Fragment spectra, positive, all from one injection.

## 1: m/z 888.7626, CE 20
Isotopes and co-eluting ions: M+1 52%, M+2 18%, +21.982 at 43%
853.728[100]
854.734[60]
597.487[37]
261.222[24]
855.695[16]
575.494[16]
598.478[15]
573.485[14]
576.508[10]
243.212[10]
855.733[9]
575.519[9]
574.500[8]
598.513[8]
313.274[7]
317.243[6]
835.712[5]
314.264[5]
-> Composition C55H102NO7+; not identified further. Likely class: Glycerolipids. Confidence 0.99. Retention time: 398 s.
Assigned peaks: 854.734 = C55H98O6+•; 853.728 = C55H97O6+; 835.712 = C55H95O5+; 576.508 = C37H68O4+•; 575.494 = C36H65NO4+•; 573.485 = C37H65O4+; 313.274 = C19H37O3+; 261.222 = C18H29O+; 243.212 = C18H27+

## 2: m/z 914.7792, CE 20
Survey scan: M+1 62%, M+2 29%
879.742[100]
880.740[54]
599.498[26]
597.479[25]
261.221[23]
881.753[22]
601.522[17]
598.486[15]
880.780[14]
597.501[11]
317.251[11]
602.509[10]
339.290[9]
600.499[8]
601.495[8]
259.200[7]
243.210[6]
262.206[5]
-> Composition C57H104NO7+; not identified further. Confidence 0.98. Retention time: 401 s.
Assigned peaks: 881.753 = C56H99NO6+•; 880.740 = C56H98NO6+; 879.742 = C57H99O6+; 601.522 = C39H69O4+; 598.486 = C38H64NO4+; 597.479 = C38H63NO4+•; 339.290 = C21H39O3+; 261.221 = C18H29O+; 243.210 = C18H27+

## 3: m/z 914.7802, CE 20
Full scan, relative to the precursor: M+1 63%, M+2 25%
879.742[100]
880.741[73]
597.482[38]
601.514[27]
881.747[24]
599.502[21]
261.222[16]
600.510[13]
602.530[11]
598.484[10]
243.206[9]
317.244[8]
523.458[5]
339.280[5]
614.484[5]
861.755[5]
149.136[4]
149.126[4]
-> Composition C57H104NO7+; not identified further. Confidence 0.98. Retention time: 402 s.
Assigned peaks: 880.741 = C56H98NO6+; 879.742 = C57H99O6+; 861.755 = C54H101O7+; 602.530 = C39H70O4+•; 600.510 = C39H68O4+•; 599.502 = C39H67O4+; 261.222 = C18H29O+

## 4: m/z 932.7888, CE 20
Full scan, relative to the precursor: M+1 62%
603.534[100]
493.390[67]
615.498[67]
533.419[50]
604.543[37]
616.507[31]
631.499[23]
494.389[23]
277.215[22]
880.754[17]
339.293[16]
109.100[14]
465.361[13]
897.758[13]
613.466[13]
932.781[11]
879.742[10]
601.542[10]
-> Composition C57H106NO8+; not identified further. Confidence 0.93. Retention time: 394 s.
Assigned peaks: 932.781 = C57H106NO8+ (precursor); 897.758 = C57H101O7+; 879.742 = C57H99O6+; 616.507 = C39H68O5+•; 615.498 = C39H67O5+; 613.466 = C35H65O8+; 604.543 = C39H72O4+•; 603.534 = C39H71O4+; 601.542 = C36H73O6+; 533.419 = C33H57O5+; 494.389 = C37H50+•; 493.390 = C30H53O5+; 465.361 = C31H47NO2+•; 339.293 = C24H37N+•; 277.215 = C18H29O2+; 109.100 = C8H13+

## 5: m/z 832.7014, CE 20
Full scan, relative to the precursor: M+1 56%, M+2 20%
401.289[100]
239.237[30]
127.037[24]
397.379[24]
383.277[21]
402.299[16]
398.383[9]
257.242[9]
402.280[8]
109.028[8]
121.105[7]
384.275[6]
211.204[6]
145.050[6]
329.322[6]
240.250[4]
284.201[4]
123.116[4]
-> C51H94NO7+; most likely C51H90O7 as [M+NH4]+. No structure assigned. Likely class: Steroids and steroid derivatives. Confidence 0.93. Retention time: 372 s.
Assigned peaks: 402.299 = C25H40NO3+; 402.280 = C28H36NO+; 401.289 = C22H41O6+; 384.275 = C21H38NO5+; 383.277 = C22H39O5+; 329.322 = C24H41+; 239.237 = C16H31O+; 145.050 = C6H9O4+; 109.028 = C6H5O2+
Candidates for C51H90O7 [M+NH4]+, with the chance of each: 0.06 CCC(CCC(C)C1CCC2C3CC=C4CC(OC5OC(COC(=O)CCCCCCCCCCCCC(C)C)C(O)C(O)C5O)CCC4(C)C3CCC12C)C(C)C; 0.05 CCCCCCCCCCCCCCCC(=O)OC1C(OC2CCC3(C)C(=CCC4C3CCC3(C)C(C(C)CCC(CC)C(C)C)CCC43)C2)OC(CO)C(O)C1O; 0.04 CCCCCCCCCCCCCCCC(=O)OC1C(CO)OC(OC2CCC3(C)C(=CCC4C3CCC3(C)C(C(C)CCC(CC)C(C)C)CCC43)C2)C(O)C1O; 0.03 CCCCCCCCCCCCCCCC(=O)OCC1OC(OC2C=C3CCC4C(CCC5(C)C(C(C)CCC(CC)C(C)C)CCC45)C3(C)CC2)C(O)C(O)C1O (in silico); 0.82 none of these

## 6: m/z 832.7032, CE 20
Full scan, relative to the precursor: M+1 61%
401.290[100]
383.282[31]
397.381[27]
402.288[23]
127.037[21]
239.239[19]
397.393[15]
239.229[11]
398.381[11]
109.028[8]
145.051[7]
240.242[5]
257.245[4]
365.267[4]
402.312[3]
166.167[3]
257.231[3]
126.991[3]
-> Composition C51H94NO7+; not identified further. Likely class: Steroids and steroid derivatives. Confidence 0.97. Retention time: 368 s.
Assigned peaks: 402.288 = C21H40NO6+; 401.290 = C22H41O6+; 398.381 = C28H48N+; 397.381 = C29H49+; 109.028 = C6H5O2+

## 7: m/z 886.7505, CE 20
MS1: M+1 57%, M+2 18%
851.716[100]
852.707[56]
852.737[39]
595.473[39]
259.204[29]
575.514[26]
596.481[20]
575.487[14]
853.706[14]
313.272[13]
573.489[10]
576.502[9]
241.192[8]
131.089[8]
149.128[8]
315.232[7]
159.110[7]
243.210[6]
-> Composition C55H100NO7+; not identified further. Confidence 0.99. Retention time: 386 s.
Assigned peaks: 852.707 = C54H94NO6+; 851.716 = C55H95O6+; 596.481 = C39H64O4+•; 576.502 = C36H66NO4+; 575.487 = C33H67O7+; 573.489 = C37H65O4+; 315.232 = C21H31O2+; 243.210 = C18H27+

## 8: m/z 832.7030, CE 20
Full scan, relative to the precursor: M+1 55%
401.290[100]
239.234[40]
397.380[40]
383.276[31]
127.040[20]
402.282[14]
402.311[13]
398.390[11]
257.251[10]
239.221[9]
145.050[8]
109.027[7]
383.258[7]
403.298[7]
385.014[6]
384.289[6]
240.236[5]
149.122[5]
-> C51H94NO7+; most likely C51H90O7 as [M+NH4]+. No structure assigned. Confidence 0.93. Retention time: 371 s.
Assigned peaks: 402.311 = C26H42O3+•; 401.290 = C22H41O6+; 398.390 = C29H50+•; 397.380 = C29H49+; 384.289 = C25H38NO2+; 383.258 = C25H35O3+; 145.050 = C6H9O4+; 127.040 = C6H7O3+
Candidates for C51H90O7 [M+NH4]+, with the chance of each: 0.06 CCC(CCC(C)C1CCC2C3CC=C4CC(OC5OC(COC(=O)CCCCCCCCCCCCC(C)C)C(O)C(O)C5O)CCC4(C)C3CCC12C)C(C)C; 0.05 CCCCCCCCCCCCCCCC(=O)OC1C(OC2CCC3(C)C(=CCC4C3CCC3(C)C(C(C)CCC(CC)C(C)C)CCC43)C2)OC(CO)C(O)C1O; 0.04 CCCCCCCCCCCCCCCC(=O)OC1C(CO)OC(OC2CCC3(C)C(=CCC4C3CCC3(C)C(C(C)CCC(CC)C(C)C)CCC43)C2)C(O)C1O; 0.03 CCCCCCCCCCCCCCCC(=O)OCC1OC(OC2C=C3CCC4C(CCC5(C)C(C(C)CCC(CC)C(C)C)CCC45)C3(C)CC2)C(O)C(O)C1O (in silico); 0.82 none of these

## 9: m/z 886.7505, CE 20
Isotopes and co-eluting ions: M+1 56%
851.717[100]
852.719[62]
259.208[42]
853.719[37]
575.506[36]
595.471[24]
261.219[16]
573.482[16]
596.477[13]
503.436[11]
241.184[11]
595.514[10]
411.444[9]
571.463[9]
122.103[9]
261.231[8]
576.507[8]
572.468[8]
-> Composition C55H100NO7+; not identified further. Likely class: Glycerolipids. Confidence 0.98. Retention time: 384 s.
Assigned peaks: 853.719 = C54H95NO6+•; 852.719 = C55H96O6+•; 851.717 = C55H95O6+; 596.477 = C39H64O4+•; 575.506 = C37H67O4+; 572.468 = C36H62NO4+; 503.436 = C32H57NO3+•; 241.184 = C17H23N+•

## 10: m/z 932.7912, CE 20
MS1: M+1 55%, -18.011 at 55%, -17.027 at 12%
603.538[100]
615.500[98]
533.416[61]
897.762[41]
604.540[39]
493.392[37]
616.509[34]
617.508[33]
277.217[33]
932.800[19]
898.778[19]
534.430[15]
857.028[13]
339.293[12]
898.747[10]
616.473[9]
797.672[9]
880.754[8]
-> Composition C57H106NO8+; not identified further. Confidence 0.93. Retention time: 391 s.
Assigned peaks: 932.800 = C57H106NO8+ (precursor); 898.747 = C56H100NO7+; 880.754 = C53H102NO8+; 616.509 = C39H68O5+•; 615.500 = C39H67O5+; 603.538 = C39H71O4+; 534.430 = C33H58O5+•; 339.293 = C24H37N+•; 277.217 = C18H29O2+

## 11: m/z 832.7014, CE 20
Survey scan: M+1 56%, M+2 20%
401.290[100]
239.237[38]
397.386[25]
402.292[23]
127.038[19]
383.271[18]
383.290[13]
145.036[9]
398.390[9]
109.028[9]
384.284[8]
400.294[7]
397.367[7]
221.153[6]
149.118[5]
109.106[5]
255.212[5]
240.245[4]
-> C51H94NO7+; most likely C51H90O7 as [M+NH4]+. No structure assigned. Confidence 0.94. Retention time: 372 s.
Assigned peaks: 401.290 = C22H41O6+; 397.367 = C25H49O3+; 383.271 = C29H35+; 255.212 = C19H27+; 239.237 = C16H31O+; 221.153 = C14H21O2+; 149.118 = C7H17O3+; 109.028 = C6H5O2+
Candidates for C51H90O7 [M+NH4]+, with the chance of each: 0.06 CCC(CCC(C)C1CCC2C3CC=C4CC(OC5OC(COC(=O)CCCCCCCCCCCCC(C)C)C(O)C(O)C5O)CCC4(C)C3CCC12C)C(C)C; 0.05 CCCCCCCCCCCCCCCC(=O)OC1C(OC2CCC3(C)C(=CCC4C3CCC3(C)C(C(C)CCC(CC)C(C)C)CCC43)C2)OC(CO)C(O)C1O; 0.04 CCCCCCCCCCCCCCCC(=O)OC1C(CO)OC(OC2CCC3(C)C(=CCC4C3CCC3(C)C(C(C)CCC(CC)C(C)C)CCC43)C2)C(O)C1O; 0.03 CCCCCCCCCCCCCCCC(=O)OCC1OC(OC2C=C3CCC4C(CCC5(C)C(C(C)CCC(CC)C(C)C)CCC45)C3(C)CC2)C(O)C(O)C1O (in silico); 0.82 none of these

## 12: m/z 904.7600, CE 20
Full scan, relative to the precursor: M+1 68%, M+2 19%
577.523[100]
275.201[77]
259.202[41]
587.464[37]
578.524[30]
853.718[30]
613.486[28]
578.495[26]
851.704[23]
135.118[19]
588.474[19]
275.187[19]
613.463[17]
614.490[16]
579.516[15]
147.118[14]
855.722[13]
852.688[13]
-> Composition C55H102NO8+; not identified further. Confidence 0.95. Retention time: 399 s.
Assigned peaks: 853.718 = C54H95NO6+•; 614.490 = C39H66O5+•; 613.463 = C35H65O8+; 588.474 = C37H64O5+•; 587.464 = C37H63O5+; 577.523 = C37H69O4+; 275.201 = C18H27O2+; 275.187 = C14H27O5+; 147.118 = C11H15+; 135.118 = C10H15+

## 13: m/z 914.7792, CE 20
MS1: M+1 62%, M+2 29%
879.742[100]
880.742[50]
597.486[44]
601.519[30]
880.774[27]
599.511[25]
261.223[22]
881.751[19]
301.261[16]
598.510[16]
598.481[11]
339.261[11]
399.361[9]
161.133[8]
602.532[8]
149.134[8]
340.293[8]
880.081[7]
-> Composition C57H104NO7+; not identified further. Confidence 0.93. Retention time: 400 s.
Assigned peaks: 881.751 = C56H99NO6+•; 880.742 = C56H98NO6+; 879.742 = C57H99O6+; 602.532 = C35H72NO6+; 601.519 = C39H69O4+; 597.486 = C39H65O4+; 399.361 = C28H47O+; 261.223 = C18H29O+; 161.133 = C12H17+

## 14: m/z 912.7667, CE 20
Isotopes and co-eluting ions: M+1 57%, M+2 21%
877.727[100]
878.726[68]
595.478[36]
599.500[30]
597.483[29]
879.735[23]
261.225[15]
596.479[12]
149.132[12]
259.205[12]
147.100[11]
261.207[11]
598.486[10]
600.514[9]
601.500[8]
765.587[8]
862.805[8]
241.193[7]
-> Composition C57H102NO7+; not identified further. Confidence 0.99. Retention time: 386 s.
Assigned peaks: 879.735 = C56H97NO6+•; 878.726 = C56H96NO6+; 877.727 = C57H97O6+; 601.500 = C35H69O7+; 599.500 = C39H67O4+; 595.478 = C35H65NO6+•; 261.207 = C14H29O4+; 259.205 = C18H27O+; 149.132 = C11H17+

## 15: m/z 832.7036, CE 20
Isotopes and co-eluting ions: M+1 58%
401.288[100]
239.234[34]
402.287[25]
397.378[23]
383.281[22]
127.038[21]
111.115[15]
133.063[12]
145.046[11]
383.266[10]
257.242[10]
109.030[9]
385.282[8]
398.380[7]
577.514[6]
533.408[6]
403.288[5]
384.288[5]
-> Composition C51H94NO7+; not identified further. Likely class: Steroids and steroid derivatives. Confidence 0.97. Retention time: 373 s.
Assigned peaks: 402.287 = C21H40NO6+; 401.288 = C22H41O6+; 383.281 = C22H39O5+; 127.038 = C6H7O3+

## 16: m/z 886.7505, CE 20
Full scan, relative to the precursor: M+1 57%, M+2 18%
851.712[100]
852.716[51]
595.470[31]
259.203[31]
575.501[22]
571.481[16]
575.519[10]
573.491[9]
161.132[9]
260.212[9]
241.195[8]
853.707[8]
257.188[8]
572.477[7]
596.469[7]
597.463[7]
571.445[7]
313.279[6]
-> C55H100NO7+; most likely C55H96O7 as [M+NH4]+. No structure assigned. Confidence 0.95. Retention time: 387 s.
Assigned peaks: 852.716 = C55H96O6+•; 851.712 = C55H95O6+; 575.501 = C37H67O4+; 573.491 = C37H65O4+; 241.195 = C18H25+; 161.132 = C12H17+

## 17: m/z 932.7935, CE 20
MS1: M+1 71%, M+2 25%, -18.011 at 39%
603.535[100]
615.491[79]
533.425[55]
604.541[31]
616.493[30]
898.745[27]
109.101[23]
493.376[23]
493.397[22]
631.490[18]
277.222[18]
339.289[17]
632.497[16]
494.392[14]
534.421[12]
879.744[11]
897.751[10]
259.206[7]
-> Composition C57H106NO8+; not identified further. Confidence 0.93. Retention time: 393 s.
Assigned peaks: 898.745 = C56H100NO7+; 897.751 = C57H101O7+; 879.744 = C57H99O6+; 632.497 = C39H68O6+•; 631.490 = C39H67O6+; 604.541 = C39H72O4+•; 603.535 = C39H71O4+; 494.392 = C37H50+•; 339.289 = C21H39O3+; 259.206 = C18H27O+; 109.101 = C8H13+

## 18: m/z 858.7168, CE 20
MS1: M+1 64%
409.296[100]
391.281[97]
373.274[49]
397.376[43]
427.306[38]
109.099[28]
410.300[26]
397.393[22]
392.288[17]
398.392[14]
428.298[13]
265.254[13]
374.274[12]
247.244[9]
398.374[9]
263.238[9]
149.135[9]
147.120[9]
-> Composition C53H96NO7+; not identified further. Confidence 0.93. Retention time: 375 s.
Assigned peaks: 428.298 = C23H42NO6+; 427.306 = C24H43O6+; 409.296 = C24H41O5+; 398.392 = C29H50+•; 373.274 = C24H37O3+; 265.254 = C18H33O+; 263.238 = C18H31O+

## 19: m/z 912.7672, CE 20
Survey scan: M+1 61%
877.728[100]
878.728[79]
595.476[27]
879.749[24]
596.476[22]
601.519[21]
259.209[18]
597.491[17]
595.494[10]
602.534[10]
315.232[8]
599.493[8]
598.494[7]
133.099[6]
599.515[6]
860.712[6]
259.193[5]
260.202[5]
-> Composition C57H102NO7+; not identified further. Confidence 0.99. Retention time: 388 s.
Assigned peaks: 878.728 = C56H96NO6+; 877.728 = C57H97O6+; 860.712 = C56H94NO5+; 602.534 = C35H72NO6+; 601.519 = C39H69O4+; 597.491 = C39H65O4+; 596.476 = C39H64O4+•; 595.494 = C36H67O6+; 595.476 = C39H63O4+; 315.232 = C21H31O2+; 260.202 = C17H26NO+

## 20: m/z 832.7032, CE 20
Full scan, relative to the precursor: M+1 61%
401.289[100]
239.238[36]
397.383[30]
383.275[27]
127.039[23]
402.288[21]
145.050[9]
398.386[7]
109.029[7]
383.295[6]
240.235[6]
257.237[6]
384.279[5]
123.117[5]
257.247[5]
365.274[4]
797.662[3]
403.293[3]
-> C51H94NO7+; most likely C51H90O7 as [M+NH4]+. No structure assigned. Confidence 0.96. Retention time: 369 s.
Assigned peaks: 401.289 = C22H41O6+; 397.383 = C29H49+; 383.295 = C26H39O2+; 383.275 = C29H35+; 257.247 = C16H33O2+; 239.238 = C16H31O+; 145.050 = C6H9O4+; 127.039 = C6H7O3+; 123.117 = C9H15+; 109.029 = C6H5O2+
Candidates for C51H90O7 [M+NH4]+, with the chance of each: 0.06 CCC(CCC(C)C1CCC2C3CC=C4CC(OC5OC(COC(=O)CCCCCCCCCCCCC(C)C)C(O)C(O)C5O)CCC4(C)C3CCC12C)C(C)C; 0.05 CCCCCCCCCCCCCCCC(=O)OC1C(OC2CCC3(C)C(=CCC4C3CCC3(C)C(C(C)CCC(CC)C(C)C)CCC43)C2)OC(CO)C(O)C1O; 0.04 CCCCCCCCCCCCCCCC(=O)OC1C(CO)OC(OC2CCC3(C)C(=CCC4C3CCC3(C)C(C(C)CCC(CC)C(C)C)CCC43)C2)C(O)C1O; 0.03 CCCCCCCCCCCCCCCC(=O)OCC1OC(OC2C=C3CCC4C(CCC5(C)C(C(C)CCC(CC)C(C)C)CCC45)C3(C)CC2)C(O)C(O)C1O (in silico); 0.82 none of these

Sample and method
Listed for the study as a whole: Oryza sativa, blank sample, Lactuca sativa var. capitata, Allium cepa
Mass spectrometer: Waters Xevo G2 Q-Tof
Sample metadata: organism: Cucurbita maxima; tissue: fruit storage parenchyma(fruit flesh)
Title: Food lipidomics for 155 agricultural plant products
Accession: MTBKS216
